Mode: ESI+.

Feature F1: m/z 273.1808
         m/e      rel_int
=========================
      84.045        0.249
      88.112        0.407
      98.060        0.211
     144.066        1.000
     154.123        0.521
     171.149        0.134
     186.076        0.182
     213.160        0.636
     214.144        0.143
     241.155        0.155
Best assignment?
Likely formula C13H24N2O4 ([M+H]+, ion C13H25N2O4+). tR 317 s.

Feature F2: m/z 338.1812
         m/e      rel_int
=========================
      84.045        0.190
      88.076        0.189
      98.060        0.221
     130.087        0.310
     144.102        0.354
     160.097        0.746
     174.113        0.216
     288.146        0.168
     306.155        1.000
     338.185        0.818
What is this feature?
Not annotated. tR 56 s.

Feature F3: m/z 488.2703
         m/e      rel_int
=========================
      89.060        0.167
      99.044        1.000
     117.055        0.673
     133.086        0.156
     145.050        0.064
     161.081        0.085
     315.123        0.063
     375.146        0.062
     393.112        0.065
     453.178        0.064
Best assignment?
Likely formula C20H38O12 ([M+NH4]+, ion C20H42NO12+). tR 297 s.
Candidates for C20H38O12 [M+NH4]+, with the chance of each: O=C(O)CCOCCOCCOCCOCCOCCOCCOCCOCCC(=O)O: 0.16; not listed: 0.84

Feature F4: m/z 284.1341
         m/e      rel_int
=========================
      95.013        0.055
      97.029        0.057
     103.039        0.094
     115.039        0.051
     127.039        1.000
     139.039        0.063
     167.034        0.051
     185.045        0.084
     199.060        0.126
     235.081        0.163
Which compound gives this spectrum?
Likely formula C10H18O8 ([M+NH4]+, ion C10H22NO8+). Class: Organooxygen compounds. tR 82 s.
Candidates for C10H18O8 [M+NH4]+, with the chance of each: COC(=O)C1(OC)CC(O)C(O)C(C(O)CO)O1 (in silico): 0.16; COC1(C(=O)O)CC(O)CC(C(O)C(O)CO)O1: 0.04; not listed: 0.80

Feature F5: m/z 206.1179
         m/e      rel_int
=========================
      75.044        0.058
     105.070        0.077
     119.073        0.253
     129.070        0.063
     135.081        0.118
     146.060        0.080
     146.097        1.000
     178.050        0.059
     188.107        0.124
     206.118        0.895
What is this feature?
Composition C12H16NO2+; not identified further. May be an in-source fragment. tR 190 s.

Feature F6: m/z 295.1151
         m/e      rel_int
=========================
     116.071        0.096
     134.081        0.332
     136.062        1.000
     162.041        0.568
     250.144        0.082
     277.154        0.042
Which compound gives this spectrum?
Likely formula C11H14N6O4 ([M+H]+, ion C11H15N6O4+). tR 186 s.
Candidates for C11H14N6O4 [M+H]+, with the chance of each: COC(=O)C(NC(=O)Nc1ncnc2nc[nH]c12)C(C)O (in silico): 0.21; not listed: 0.79

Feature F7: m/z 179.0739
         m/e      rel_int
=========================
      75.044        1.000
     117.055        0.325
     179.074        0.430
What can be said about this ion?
Likely formula C7H15O3S ([M]+, ion C7H15O3S+). tR 53 s.
Candidates for C7H15O3S [M]+, with the chance of each: (4-carboxy-3-hydroxybutyl)-dimethylsulfanium, C[S+](C)CCC(O)CC(=O)O: 0.08; COC(=O)CC(O)C[S+](C)C (in silico): 0.07; COC(=O)C(O)CC[S+](C)C (in silico): 0.06; not listed: 0.79

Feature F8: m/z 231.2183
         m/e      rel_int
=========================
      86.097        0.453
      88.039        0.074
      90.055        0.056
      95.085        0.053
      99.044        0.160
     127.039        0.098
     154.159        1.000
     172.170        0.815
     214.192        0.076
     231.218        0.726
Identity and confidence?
Tentative composition C11H27N4O+. tR 129 s.

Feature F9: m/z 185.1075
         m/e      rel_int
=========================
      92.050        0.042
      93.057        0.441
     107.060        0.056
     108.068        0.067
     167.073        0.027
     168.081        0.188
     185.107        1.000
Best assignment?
Composition C12H13N2+; not identified further. tR 270 s.

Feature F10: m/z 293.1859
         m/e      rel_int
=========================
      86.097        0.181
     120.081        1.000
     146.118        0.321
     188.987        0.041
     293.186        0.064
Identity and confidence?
Likely formula C16H24N2O3 ([M+H]+, ion C16H25N2O3+). tR 327 s.
Candidates for C16H24N2O3 [M+H]+, with the chance of each: COC(=O)C(CC(C)C)NC(=O)C(N)Cc1ccccc1: 0.46; COC(=O)C(Cc1ccccc1)NC(=O)C(N)CC(C)C: 0.07; CCC(C)C(NC(=O)C(N)Cc1ccccc1)C(=O)OC (in silico): 0.03; not listed: 0.44

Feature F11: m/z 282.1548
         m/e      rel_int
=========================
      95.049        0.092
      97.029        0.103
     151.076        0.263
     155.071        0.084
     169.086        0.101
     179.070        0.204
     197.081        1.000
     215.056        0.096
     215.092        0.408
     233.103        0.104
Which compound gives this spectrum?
Tentative composition C11H24NO7+. tR 90 s.

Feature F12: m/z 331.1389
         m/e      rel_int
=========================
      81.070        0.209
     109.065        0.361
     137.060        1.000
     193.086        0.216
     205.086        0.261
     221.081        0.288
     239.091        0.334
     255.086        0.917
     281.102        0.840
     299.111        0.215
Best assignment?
Likely formula C15H22O8 ([M+H]+, ion C15H23O8+). tR 344 s.

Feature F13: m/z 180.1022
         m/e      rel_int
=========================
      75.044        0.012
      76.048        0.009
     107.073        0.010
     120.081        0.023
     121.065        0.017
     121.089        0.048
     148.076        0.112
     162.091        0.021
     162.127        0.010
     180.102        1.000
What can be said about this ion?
Likely formula C10H13NO2 ([M+H]+, ion C10H14NO2+). tR 40 s.
Candidates for C10H13NO2 [M+H]+, with the chance of each: methyl 4-(dimethylamino)benzoate, COC(=O)c1ccc(N(C)C)cc1: 0.11; 1-methoxy-8-methyl-3,4-dihydro-1H-pyrano[3,4-c]pyridine, COC1OCCc2ccnc(C)c21: 0.05; not listed: 0.84

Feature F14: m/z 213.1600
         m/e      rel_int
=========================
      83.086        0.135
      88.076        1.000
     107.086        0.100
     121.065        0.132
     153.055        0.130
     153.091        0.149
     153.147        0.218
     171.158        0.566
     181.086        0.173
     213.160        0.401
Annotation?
Likely formula C11H20N2O2 ([M+H]+, ion C11H21N2O2+). tR 331 s.
Candidates for C11H20N2O2 [M+H]+, with the chance of each: N-cyclohexylmorpholine-4-carboxamide, O=C(NC1CCCCC1)N1CCOCC1: 0.49; not listed: 0.51

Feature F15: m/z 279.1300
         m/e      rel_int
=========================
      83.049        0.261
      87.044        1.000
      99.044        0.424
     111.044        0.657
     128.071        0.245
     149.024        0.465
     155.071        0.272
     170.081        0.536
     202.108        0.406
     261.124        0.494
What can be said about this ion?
Formula only (level 4): C9H18N4O6, [M+H]+. tR 135 s.

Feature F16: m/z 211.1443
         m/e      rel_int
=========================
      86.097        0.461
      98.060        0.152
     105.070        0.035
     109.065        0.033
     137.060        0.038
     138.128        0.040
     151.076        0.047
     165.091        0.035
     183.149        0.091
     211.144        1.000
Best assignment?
Composition C11H19N2O2+; not identified further. tR 254 s.

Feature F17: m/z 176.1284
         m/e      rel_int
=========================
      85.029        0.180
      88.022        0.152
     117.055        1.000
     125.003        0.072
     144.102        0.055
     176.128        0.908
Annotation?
Composition C8H18NO3+; not identified further. tR 50 s.
Candidates for C8H18NO3 [M]+, with the chance of each: [(2R)-2-hydroxy-4-methoxy-4-oxobutyl]-trimethylazanium, COC(=O)CC(O)C[N+](C)(C)C: 0.47; not listed: 0.53

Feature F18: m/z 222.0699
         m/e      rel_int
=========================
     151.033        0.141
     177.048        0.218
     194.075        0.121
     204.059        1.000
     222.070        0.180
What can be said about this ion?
Likely formula C10H11N3OS ([M+H]+, ion C10H12N3OS+). tR 203 s.

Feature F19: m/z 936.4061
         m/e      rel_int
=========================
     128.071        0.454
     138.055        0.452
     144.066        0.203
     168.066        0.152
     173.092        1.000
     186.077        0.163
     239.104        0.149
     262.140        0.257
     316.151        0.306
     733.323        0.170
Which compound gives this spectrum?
Level 4: C38H61N7O20 | [M+H]+. tR 180 s.

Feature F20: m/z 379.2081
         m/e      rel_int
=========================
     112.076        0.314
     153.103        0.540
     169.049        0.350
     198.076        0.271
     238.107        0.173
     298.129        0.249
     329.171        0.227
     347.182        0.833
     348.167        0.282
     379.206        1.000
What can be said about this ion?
Composition C16H31N2O8+; not identified further. Another ion of the same compound would help confirm this. tR 72 s.

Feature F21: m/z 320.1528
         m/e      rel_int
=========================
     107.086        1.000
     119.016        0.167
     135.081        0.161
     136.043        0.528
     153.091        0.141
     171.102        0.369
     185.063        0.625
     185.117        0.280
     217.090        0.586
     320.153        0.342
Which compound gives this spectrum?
Likely formula C14H25NO5S ([M+H]+, ion C14H26NO5S+). tR 294 s.

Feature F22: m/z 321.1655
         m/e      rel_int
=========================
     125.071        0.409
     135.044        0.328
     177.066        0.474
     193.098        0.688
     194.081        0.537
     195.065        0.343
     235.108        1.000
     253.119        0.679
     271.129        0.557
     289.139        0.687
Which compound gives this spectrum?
Likely formula C13H24N2O7 ([M+H]+, ion C13H25N2O7+). tR 72 s.

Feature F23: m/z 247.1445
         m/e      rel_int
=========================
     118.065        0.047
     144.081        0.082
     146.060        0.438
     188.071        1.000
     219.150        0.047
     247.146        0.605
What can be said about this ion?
Formula C14H18N2O2, ion [M+H]+. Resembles Hypaphorine (C[N+](C)(C)C(Cc1c[nH]c2ccccc12)C(=O)[O-]) but not peak for peak; possibly an isomer. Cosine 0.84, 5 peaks. tR 185 s.

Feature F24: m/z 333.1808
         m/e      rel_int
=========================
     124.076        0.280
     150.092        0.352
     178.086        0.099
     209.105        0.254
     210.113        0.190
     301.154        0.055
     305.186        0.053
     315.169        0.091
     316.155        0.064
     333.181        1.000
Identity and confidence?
Tentative composition C18H25N2O4+. tR 338 s.

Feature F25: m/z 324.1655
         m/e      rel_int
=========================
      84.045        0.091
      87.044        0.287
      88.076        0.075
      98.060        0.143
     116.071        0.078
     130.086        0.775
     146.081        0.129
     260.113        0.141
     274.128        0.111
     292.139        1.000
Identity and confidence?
No confident match or formula. tR 78 s.

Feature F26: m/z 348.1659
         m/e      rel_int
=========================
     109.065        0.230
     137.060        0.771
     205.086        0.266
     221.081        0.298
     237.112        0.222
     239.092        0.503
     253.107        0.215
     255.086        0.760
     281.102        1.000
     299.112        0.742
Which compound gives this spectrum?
Likely formula C15H22O8 ([M+NH4]+, ion C15H26NO8+). tR 344 s.

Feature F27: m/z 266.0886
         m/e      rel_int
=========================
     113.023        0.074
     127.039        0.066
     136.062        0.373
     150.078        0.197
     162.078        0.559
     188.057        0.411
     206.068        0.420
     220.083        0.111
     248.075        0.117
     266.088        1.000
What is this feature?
Likely formula C10H11N5O4 ([M+H]+, ion C10H12N5O4+). tR 127 s.

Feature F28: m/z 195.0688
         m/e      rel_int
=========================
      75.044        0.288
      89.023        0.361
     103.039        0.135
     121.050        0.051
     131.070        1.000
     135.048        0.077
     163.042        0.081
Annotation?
Likely formula C7H14O4S ([M+H]+, ion C7H15O4S+). tR 120 s.

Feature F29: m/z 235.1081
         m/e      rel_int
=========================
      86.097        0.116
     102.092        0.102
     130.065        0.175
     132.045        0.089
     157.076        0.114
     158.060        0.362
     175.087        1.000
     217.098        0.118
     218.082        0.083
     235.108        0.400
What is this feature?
Likely formula C12H14N2O3 ([M+H]+, ion C12H15N2O3+). tR 183 s.
Candidates for C12H14N2O3 [M+H]+, with the chance of each: COC(=O)C(N)CC1C(=O)Nc2ccccc21 (in silico): 0.15; COC(=O)CC1c2ccccc2NC(=O)C1N: 0.05; COC(=O)C1CC2c3ccccc3NOC2N1: 0.05; COC(=O)C1CC2(O)c3ccccc3NC2N1: 0.05; not listed: 0.70

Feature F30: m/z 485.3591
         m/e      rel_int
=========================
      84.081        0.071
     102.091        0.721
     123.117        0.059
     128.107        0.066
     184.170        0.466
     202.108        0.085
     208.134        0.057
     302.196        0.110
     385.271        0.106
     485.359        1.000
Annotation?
Likely formula C26H48N2O6 ([M+H]+, ion C26H49N2O6+). tR 151 s.
Candidates for C26H48N2O6 [M+H]+, with the chance of each: CC1(C)CC(OC(=O)CCC(=O)OC2CC(C)(C)N(CCO)C(C)(C)C2)CC(C)(C)N1CCO: 0.49; CCON1C(C)(C)CC(OC(=O)CCC(=O)OC2CC(C)(C)N(OCC)C(C)(C)C2)CC1(C)C: 0.05; not listed: 0.46

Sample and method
Source given for the study: environmental samples
Acquired on: Q Exactive
Study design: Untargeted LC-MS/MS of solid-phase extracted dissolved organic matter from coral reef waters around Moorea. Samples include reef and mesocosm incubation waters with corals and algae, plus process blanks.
Setting: coral reef, Moorea
Material: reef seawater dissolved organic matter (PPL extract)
Extract: solid-phase extraction (PPL)
Title: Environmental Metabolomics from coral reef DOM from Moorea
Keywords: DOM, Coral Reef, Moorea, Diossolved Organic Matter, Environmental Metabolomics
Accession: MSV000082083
